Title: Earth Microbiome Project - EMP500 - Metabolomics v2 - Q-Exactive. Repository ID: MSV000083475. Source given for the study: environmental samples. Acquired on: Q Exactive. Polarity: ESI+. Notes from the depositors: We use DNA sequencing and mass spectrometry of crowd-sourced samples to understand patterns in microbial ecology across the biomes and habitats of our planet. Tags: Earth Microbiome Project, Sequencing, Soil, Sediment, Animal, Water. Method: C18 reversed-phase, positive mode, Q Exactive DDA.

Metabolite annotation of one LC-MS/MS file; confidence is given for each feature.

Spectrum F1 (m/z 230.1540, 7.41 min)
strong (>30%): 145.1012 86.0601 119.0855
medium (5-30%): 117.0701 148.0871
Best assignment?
Fragment formulas: 145.1012 C11H13+, 119.0855 C9H11+, 86.0601 C4H8NO+. The ion is C15H20NO+. (p = 0.99)

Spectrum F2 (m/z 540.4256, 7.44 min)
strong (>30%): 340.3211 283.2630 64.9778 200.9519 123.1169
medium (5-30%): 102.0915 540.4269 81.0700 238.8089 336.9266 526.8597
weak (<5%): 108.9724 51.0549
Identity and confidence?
Main product ions: 340.3211 C21H42NO2+, 283.2630 C18H35O2+, 123.1169 C9H15+, 102.0915 C5H12NO+, 81.0700 C6H9+. C31H58NO6+; most likely C31H57NO6 as [M+H]+. No structure assigned. Class: Fatty Acyls. (p = 0.92).
Ranked candidates for C31H57NO6 [M+H]+: CCCCCCCCCCCCCCCC(=O)OCCN1C(C)(C)CC(OC(=O)CCC(=O)O)CC1(C)C (in silico), p=0.23; not listed, p=0.77

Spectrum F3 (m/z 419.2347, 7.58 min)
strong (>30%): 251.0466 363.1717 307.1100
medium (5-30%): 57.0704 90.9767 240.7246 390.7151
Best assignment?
Assigned ions: 363.1717 C20H28O4P+, 307.1100 C16H20O4P+, 251.0466 C12H12O4P+. The ion is C24H36O4P+. Class: Organic phosphoric acids and derivatives. May be an in-source fragment. (p = 0.99)

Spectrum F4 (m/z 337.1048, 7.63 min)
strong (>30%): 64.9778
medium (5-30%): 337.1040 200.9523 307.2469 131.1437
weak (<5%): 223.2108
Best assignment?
Unknown.

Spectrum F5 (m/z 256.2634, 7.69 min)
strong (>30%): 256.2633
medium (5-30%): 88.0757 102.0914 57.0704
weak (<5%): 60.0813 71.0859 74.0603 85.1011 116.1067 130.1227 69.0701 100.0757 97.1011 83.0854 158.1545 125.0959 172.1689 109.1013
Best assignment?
Fragment formulas: 102.0914 C5H12NO+, 88.0757 C4H10NO+, 71.0859 C5H11+, 57.0704 C4H9+. Palmitamide, C16H33NO, [M+H]+, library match (level 2). SMILES CCCCCCCCCCCCCCCC(N)=O Shorthand FA 16:0 amide. The spectrum does not place double bonds or branches. (Fatty Acyls)

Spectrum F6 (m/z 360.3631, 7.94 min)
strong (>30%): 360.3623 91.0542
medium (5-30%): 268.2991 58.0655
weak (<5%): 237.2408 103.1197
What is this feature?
Peaks explained: 268.2991 C18H38N+, 91.0542 C7H7+, 58.0655 C3H8N+. [M]+ of C25H46N: Cetalkonium, CCCCCCCCCCCCCCCC[N+](C)(C)Cc1ccccc1, or an isomer much like it. Class: Benzene and substituted derivatives. (p = 0.97).
Ranked candidates for C25H46N [M]+: Cetalkonium, CCCCCCCCCCCCCCCC[N+](C)(C)Cc1ccccc1, p=0.97; not listed, p=0.03

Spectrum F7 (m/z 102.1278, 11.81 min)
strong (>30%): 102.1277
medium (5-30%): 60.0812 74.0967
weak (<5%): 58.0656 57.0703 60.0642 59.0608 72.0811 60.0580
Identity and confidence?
Assigned ions: 74.0967 C4H12N+, 60.0812 C3H10N+. The ion is C6H16N+. Class: Organonitrogen compounds. (p = 1.00)

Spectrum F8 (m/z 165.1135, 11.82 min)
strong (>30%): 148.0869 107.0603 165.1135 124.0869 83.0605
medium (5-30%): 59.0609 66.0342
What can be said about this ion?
Fragment formulas: 148.0869 C8H10N3+, 107.0603 C6H7N2+. The ion is C8H13N4+. (p = 1.00)
